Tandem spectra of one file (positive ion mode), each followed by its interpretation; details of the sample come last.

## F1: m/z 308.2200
strong (>30%): 89.060 109.101 [C8H13+] 171.138 [C10H19O2+] 308.223 [precursor]
medium (5-30%): 81.070 [C6H9+] 83.086 [C6H11+] 85.065 [C5H9O+] 87.044 [C4H7O2+] 93.070 [C7H9+] 95.049 [C6H7O+] 95.086 [C7H11+] 97.065 [C6H9O+] 107.085 [C8H11+] 109.065 [C7H9O+] 117.091 [C6H13O2+] 119.086 [C9H11+] 121.101 129.091 [C7H13O2+] 133.101 [C10H13+] 135.080 [C9H11O+] 145.122 [C8H17O2+] 151.076 [C9H11O2+] 151.111 [C10H15O+] 163.112 [C11H15O+] 196.206 [C13H26N+] 199.111 231.138 241.122 259.192 273.185 276.168 290.183 290.220 291.159 291.195 291.253
Annotation: The ion is C16H31NNaO3+. Another ion of the same compound would help confirm this. tR 601 s.

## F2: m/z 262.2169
strong (>30%): 178.123 [C11H16NO+ (loss of C6H12)] 220.170 [C14H22NO+ (loss of C3H6)]
medium (5-30%): 94.065 [C6H8N+] 262.217 [precursor]
Annotation: The ion is C17H28NO+. tR 602 s.

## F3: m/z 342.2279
strong (>30%): 149.096 [C10H13O+] 229.159 [C16H21O+] 247.169 [C16H23O2+ (loss of C2H9NO3)] 275.164 [C17H23O3+ (loss of CH9NO2)] 279.196 [C17H27O3+ (loss of CH5NO2)] 293.175 [C17H25O4+ (loss of CH7NO)] 325.201 [C18H29O5+ (loss of NH3)]
medium (5-30%): 83.086 [C6H11+] 85.065 [C5H9O+] 85.101 [C6H13+] 95.085 [C7H11+] 97.065 [C6H9O+] 97.101 [C7H13+] 98.105 107.085 [C8H11+] 109.065 [C7H9O+] 109.101 [C8H13+] 111.080 [C7H11O+] 111.117 [C8H15+] 112.120 121.101 139.075 [C8H11O2+] 145.101 [C11H13+] 163.112 [C11H15O+] 165.091 [C10H13O2+] 187.112 [C13H15O+] 191.106 201.163 [C15H21+] 215.143 [C15H19O+] 219.102 223.133 [C13H19O3+] 231.174 [C16H23O+] 257.154 [C17H21O2+ (loss of CH11NO3)] 261.221 307.226 311.185 [C17H27O5+ (loss of CH5N)]
Annotation: C18H32NO5+; most likely C18H28O5 as [M+NH4]+. No structure assigned. tR 602 s.

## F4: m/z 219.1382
strong (>30%): 99.044 [C5H7O2+] 161.133 [C12H17+ (loss of C2H2O2)] 201.164 219.138 [precursor]
medium (5-30%): 79.054 [C6H7+] 81.070 [C6H9+] 91.054 [C7H7+] 93.070 [C7H9+] 95.086 [C7H11+] 105.070 [C8H9+] 107.086 [C8H11+] 109.101 [C8H13+] 117.070 [C9H9+] 119.086 [C9H11+] 121.101 125.060 [C7H9O2+ (loss of C7H10)] 131.085 [C10H11+ (loss of C4H8O2)] 133.101 [C10H13+ (loss of C4H6O2)] 145.101 [C11H13+ (loss of C3H6O2)] 149.096 [C10H13O+ (loss of C4H6O)] 149.132 [C11H17+ (loss of C3H2O2)] 159.081 [C11H11O+ (loss of C3H8O)] 159.117 [C12H15+ (loss of C2H4O2)] 163.112 [C11H15O+ (loss of C3H4O)] 173.096 [C12H13O+ (loss of C2H6O)] 173.133 [C13H17+ (loss of CH2O2)] 175.148 [C13H19+ (loss of CO2)] 176.083 177.091 [C11H13O2+ (loss of C3H6)] 177.128 [C12H17O+ (loss of C2H2O)] 201.128 [C14H17O+ (loss of H2O)]
weak (<5%): 121.065 [C8H9O+ (loss of C6H10O)] 123.080 135.117 [C10H15+ (loss of C4H4O2)] 147.117 [C11H15+ (loss of C3H4O2)]
Annotation: The ion is C14H19O2+. tR 604 s.

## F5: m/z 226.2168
strong (>30%): 144.138 [C8H18NO+ (loss of C6H10)] 226.217 [precursor]
medium (5-30%): 83.086 [C6H11+] 88.076 [C4H10NO+] 166.159 [C11H20N+ (loss of C3H8O)] 212.165
Annotation: The ion is C14H28NO+. tR 605 s.

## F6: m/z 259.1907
strong (>30%): 101.060 [C5H9O2+] 111.044 [C6H7O2+] 129.055 [C6H9O3+] 147.065 [C6H11O4+] 241.272
medium (5-30%): 81.070 [C6H9+] 83.049 [C5H7O+] 93.070 [C7H9+] 95.049 [C6H7O+] 95.086 [C7H11+] 105.070 [C8H9+] 107.085 [C8H11+] 109.065 [C7H9O+] 109.101 [C8H13+] 119.086 [C9H11+] 121.101 123.081 131.086 [C10H11+] 135.080 [C9H11O+] 143.086 [C11H11+] 145.101 [C11H13+] 157.101 [C12H13+] 159.117 [C12H15+] 171.117 [C13H15+ (loss of CH12O4)] 173.096 175.112 [C12H15O+ (loss of C2H12O3)] 185.096 185.133 187.111 199.112 199.149 201.127 213.127 213.164 241.122 241.158
Annotation: C14H27O4+; most likely C14H26O4 as [M+H]+. No structure assigned. tR 606 s.

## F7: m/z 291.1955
strong (>30%): 291.195 [precursor]
medium (5-30%): 81.070 [C6H9+] 85.101 [C6H13+] 89.060 91.054 [C7H7+] 93.070 [C7H9+] 95.085 [C7H11+] 99.044 [C5H7O2+] 105.070 [C8H9+] 107.085 [C8H11+] 109.065 [C7H9O+] 109.101 [C8H13+] 119.086 [C9H11+] 121.065 [C8H9O+] 121.101 123.081 127.075 [C7H11O2+] 131.086 [C10H11+] 133.101 [C10H13+] 135.080 [C9H11O+] 145.101 [C11H13+] 149.096 [C10H13O+] 157.101 [C12H13+] 159.117 [C12H15+] 161.096 [C11H13O+] 171.117 [C13H15+] 173.096 [C12H13O+] 175.112 [C12H15O+] 187.112 [C13H15O+] 213.127 [C15H17O+ (loss of C3H10O2)] 225.043 231.138 [C15H19O2+ (loss of C3H8O)] 249.185 [C16H25O2+ (loss of C2H2O)] 259.169 [C17H23O2+ (loss of CH4O)] 273.150 273.184 [C18H25O2+ (loss of H2O)]
Annotation: The ion is C18H27O3+. tR 610 s.

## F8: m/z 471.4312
strong (>30%): 143.118 [C7H15N2O+] 471.431 [precursor]
medium (5-30%): 84.081 [C5H10N+] 114.091 [C6H12NO+] 131.118 [C6H15N2O+] 182.154 [C11H20NO+] 211.181 [C12H23N2O+] 403.368 [C26H47N2O+ (loss of C5H8)]
weak (<5%): 95.086 [C7H11+] 109.101 [C8H13+] 121.101 123.117 [C9H15+] 135.117 [C10H15+] 149.133 [C11H17+] 199.180 [C11H23N2O+] 267.243 [C16H31N2O+] 279.243 [C17H31N2O+]
Annotation: C31H55N2O+; most likely C31H54N2O as [M+H]+. No structure assigned. tR 610 s.

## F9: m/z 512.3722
strong (>30%): 104.107 [C5H14NO+]
medium (5-30%): 81.070 [C6H9+] 85.065 [C5H9O+] 86.097 [C5H12N+] 93.070 [C7H9+] 95.086 [C7H11+] 99.044 [C5H7O2+] 107.085 [C8H11+] 109.065 [C7H9O+] 111.081 [C7H11O+] 119.086 [C9H11+] 121.065 [C8H9O+] 121.101 125.000 [C2H6O4P+] 133.102 [C10H13+] 149.096 [C10H13O+] 184.073 [C5H15NO4P+] 512.373 [precursor]
weak (<5%): 105.070 [C8H9+] 109.101 [C8H13+] 123.080 125.096 [C8H13O+] 135.081 [C9H11O+] 135.117 [C10H15+] 147.117 [C11H15+] 151.112 [C10H15O+] 165.091 [C10H13O2+] 167.107 [C10H15O2+]
Annotation: The ion is C25H55NO7P+. Likely class: Glycerophospholipids. tR 612 s.

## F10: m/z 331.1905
strong (>30%): 111.044 [C6H7O2+] 331.189 [precursor]
medium (5-30%): 79.055 [C6H7+] 81.070 [C6H9+] 83.049 [C5H7O+] 91.054 [C7H7+] 93.070 [C7H9+] 95.086 [C7H11+] 97.065 [C6H9O+] 105.070 [C8H9+] 107.086 [C8H11+] 109.065 [C7H9O+] 109.101 [C8H13+] 115.075 [C6H11O2+] 119.085 [C9H11+] 121.065 [C8H9O+] 121.101 123.080 129.055 [C6H9O3+] 131.085 [C10H11+] 133.101 [C10H13+] 135.080 [C9H11O+] 139.111 [C9H15O+] 145.101 [C11H13+] 147.081 [C10H11O+] 149.060 [C9H9O2+] 149.096 [C10H13O+] 151.111 [C10H15O+] 157.101 [C12H13+] 159.117 [C12H15+] 169.101 [C13H13+] 187.112 [C13H15O+] 203.106 [C13H15O2+] 239.107 271.169 [C18H23O2+ (loss of C2H4O2)] 313.179 [C20H25O3+ (loss of H2O)]
Annotation: The ion is C20H27O4+. tR 612 s.

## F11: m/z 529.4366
strong (>30%): 201.123 [C9H17N2O3+] 529.436 [precursor]
medium (5-30%): 84.081 [C5H10N+] 140.143 [C9H18N+] 169.097 [C8H13N2O2+] 172.097 [C8H14NO3+] 237.160 [C13H21N2O2+] 269.186 [C14H25N2O3+] 276.269 [C19H34N+] 361.358 [C24H45N2+] 429.348 [C27H45N2O2+] 461.374 [C28H49N2O3+ (loss of C5H8)]
weak (<5%): 81.070 [C6H9+] 86.097 [C5H12N+] 93.070 [C7H9+] 95.086 [C7H11+] 101.108 [C5H13N2+] 107.085 [C8H11+] 109.101 [C8H13+] 121.101 123.117 [C9H15+] 135.117 [C10H15+] 138.128 [C9H16N+] 149.132 [C11H17+] 169.170 [C10H21N2+] 189.123 [C8H17N2O3+] 208.133 [C12H18NO2+] 225.160 [C12H21N2O2+] 240.160 [C13H22NO3+] 257.186 [C13H25N2O3+] 325.249 [C18H33N2O3+] 337.249 [C19H33N2O3+] 393.312 [C23H41N2O3+]
Annotation: C33H57N2O3+; most likely C33H56N2O3 as [M+H]+. No structure assigned. tR 612 s.

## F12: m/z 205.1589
strong (>30%): 205.159 [precursor]
medium (5-30%): 81.070 [C6H9+] 105.070 [C8H9+] 107.086 [C8H11+ (loss of C6H10O)] 109.101 [C8H13+ (loss of C6H8O)] 121.065 [C8H9O+ (loss of C6H12)] 121.101 131.086 [C10H11+ (loss of C4H10O)] 145.101 [C11H13+ (loss of C3H8O)] 187.148 [C14H19+ (loss of H2O)]
weak (<5%): 79.054 [C6H7+] 83.086 [C6H11+] 91.054 [C7H7+] 93.070 [C7H9+] 95.049 [C6H7O+] 95.086 [C7H11+] 97.065 [C6H9O+] 107.049 [C7H7O+ (loss of C7H14)] 109.065 [C7H9O+ (loss of C7H12)] 113.964 119.085 [C9H11+ (loss of C5H10O)] 123.081 123.117 [C9H15+ (loss of C5H6O)] 133.101 [C10H13+ (loss of C4H8O)] 135.080 [C9H11O+ (loss of C5H10)] 135.117 [C10H15+ (loss of C4H6O)] 147.117 [C11H15+ (loss of C3H6O)] 149.096 [C10H13O+ (loss of C4H8)] 159.117 [C12H15+ (loss of C2H6O)] 161.133 [C12H17+ (loss of C2H4O)] 163.112 [C11H15O+ (loss of C3H6)] 163.148 [C12H19+ (loss of C2H2O)] 175.148 [C13H19+ (loss of CH2O)] 177.128 [C12H17O+ (loss of C2H4)] 177.164 [C13H21+ (loss of CO)] 187.112
Annotation: The ion is C14H21O+. tR 613 s.

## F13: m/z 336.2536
strong (>30%): 280.191 [C16H26NO3+ (loss of C4H8)] 336.254 [precursor]
medium (5-30%): 100.112 [C6H14N+] 180.102 [C10H14NO2+] 181.086 [C10H13O3+] 198.112 [C10H16NO3+] 224.128 [C12H18NO3+] 301.216 [C20H29O2+ (loss of H2O + NH3)]
weak (<5%): 83.086 [C6H11+] 125.023 [C6H5O3+] 153.091 [C9H13O2+]
Annotation: The ion is C20H34NO3+. tR 613 s.

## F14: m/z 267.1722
strong (>30%): 98.984 [H4O4P+]
medium (5-30%): 81.070 [C6H9+] 95.086 [C7H11+] 101.060 107.086 [C8H11+] 109.101 [C8H13+] 119.085 [C9H11+] 121.101 129.055 133.101 [C10H13+] 147.117 [C11H15+] 175.148 189.164 207.138 209.117 217.159 235.133 249.185
weak (<5%): 93.070 [C7H9+] 99.044 105.070 [C8H9+] 109.065 [C7H9O+] 123.080 159.117 [C12H15+] 165.091 235.169 249.147
Annotation: C12H28O4P+; most likely C12H27O4P as [M+H]+. No structure assigned. Likely class: Organic phosphoric acids and derivatives. tR 613 s.
Possible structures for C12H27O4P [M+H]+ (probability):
  Tributyl phosphate, CCCCOP(=O)(OCCCC)OCCCC (0.30)
  Triisobutyl phosphate, CC(C)COP(=O)(OCC(C)C)OCC(C)C (0.04)
  tritert-butyl phosphate, CC(C)(C)OP(=O)(OC(C)(C)C)OC(C)(C)C (0.03)
  other (0.63)

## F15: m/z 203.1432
strong (>30%): 203.143 [precursor]
medium (5-30%): 81.070 [C6H9+] 95.086 [C7H11+] 105.070 [C8H9+ (loss of C6H10O)] 107.086 [C8H11+ (loss of C6H8O)] 109.101 [C8H13+ (loss of C6H6O)] 119.086 [C9H11+ (loss of C5H8O)] 131.086 [C10H11+ (loss of C4H8O)] 133.101 [C10H13+ (loss of C4H6O)] 143.086 [C11H11+ (loss of C3H8O)] 145.101 [C11H13+ (loss of C3H6O)] 147.117 [C11H15+ (loss of C3H4O)] 157.101 [C12H13+ (loss of C2H6O)] 159.117 [C12H15+ (loss of C2H4O)] 161.096 [C11H13O+ (loss of C3H6)] 161.133 [C12H17+ (loss of C2H2O)] 175.148 [C13H19+ (loss of CO)] 185.133 [C14H17+ (loss of H2O)]
weak (<5%): 79.054 [C6H7+] 91.054 [C7H7+] 93.070 [C7H9+] 95.049 [C6H7O+] 97.065 [C6H9O+] 117.070 [C9H9+ (loss of C5H10O)] 121.065 [C8H9O+ (loss of C6H10)] 121.101 125.096 129.070 133.065 [C9H9O+ (loss of C5H10)] 135.081 [C9H11O+ (loss of C5H8)] 147.081 [C10H11O+ (loss of C4H8)] 160.088 170.110 [C13H14+•] 173.132 [C13H17+ (loss of CH2O)] 175.112 [C12H15O+ (loss of C2H4)] 188.119
Annotation: Level 3: related to the [M+H-2H2O]+ ion of Dihydrojasmonic Acid, CCCCCC1C(=O)CCC1CC(=O)O, with +C2H2 (+26.0157 Da). That gives C14H19O+. Suggests C2H2 more (two carbons and a double bond). The formula is firmer than the structure. tR 615 s.

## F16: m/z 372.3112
strong (>30%): 89.060 210.185 [C13H24NO+]
medium (5-30%): 81.070 [C6H9+] 95.086 [C7H11+] 101.096 [C6H13O+] 109.101 [C8H13+] 119.086 [C9H11+] 123.080 133.101 [C10H13+] 145.122 [C8H17O2+]
weak (<5%): 83.086 [C6H11+] 93.070 [C7H9+] 107.085 [C8H11+] 121.101
Annotation: The ion is C21H42NO4+. tR 615 s.

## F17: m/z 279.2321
strong (>30%): 219.174 [C15H23O+ (loss of C3H8O)] 247.169
medium (5-30%): 81.070 [C6H9+] 83.086 [C6H11+] 85.065 [C5H9O+] 93.070 [C7H9+] 95.086 [C7H11+] 105.070 [C8H9+] 107.086 [C8H11+] 109.065 [C7H9O+] 109.101 [C8H13+] 111.081 [C7H11O+] 119.086 [C9H11+] 121.101 123.081 123.117 [C9H15+] 133.101 [C10H13+] 135.080 [C9H11O+] 135.117 [C10H15+] 137.096 [C9H13O+] 145.101 [C11H13+] 149.023 149.096 [C10H13O+] 151.112 [C10H15O+] 159.117 161.132 [C12H17+] 163.112 [C11H15O+] 172.141 173.133 177.128 [C12H17O+] 187.148 191.106 201.164 [C15H21+ (loss of C3H10O2)] 229.159 261.185 279.232 [precursor]
Annotation: The ion is C18H31O2+. tR 617 s.

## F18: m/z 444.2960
strong (>30%): 241.143 [C13H21O4+]
medium (5-30%): 81.070 [C6H9+] 93.070 [C7H9+] 97.065 [C6H9O+] 99.044 [C5H7O2+] 101.060 [C5H9O2+] 107.086 [C8H11+] 111.080 [C7H11O+] 123.117 [C9H15+] 127.075 [C7H11O2+] 133.101 [C10H13+] 145.101 [C11H13+] 151.112 [C10H15O+] 159.117 [C12H15+] 163.112 [C11H15O+] 180.087 [C6H14NO5+] 205.122 [C13H17O2+] 223.133 [C13H19O3+]
weak (<5%): 95.086 [C7H11+] 109.101 [C8H13+] 119.085 [C9H11+] 121.101 177.127 [C12H17O+] 187.112 [C13H15O+]
Annotation: C23H42NO7+; most likely C23H38O7 as [M+NH4]+. No structure assigned. tR 617 s.

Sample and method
Source given for the study: environmental samples
Instrument: Q Exactive
Preparation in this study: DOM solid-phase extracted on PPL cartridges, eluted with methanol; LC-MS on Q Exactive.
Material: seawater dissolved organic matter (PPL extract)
Setting: water depth 12 m
Extract: PPL solid-phase extraction, methanol
Dataset: DOM - Patagonia Fjord
Keywords: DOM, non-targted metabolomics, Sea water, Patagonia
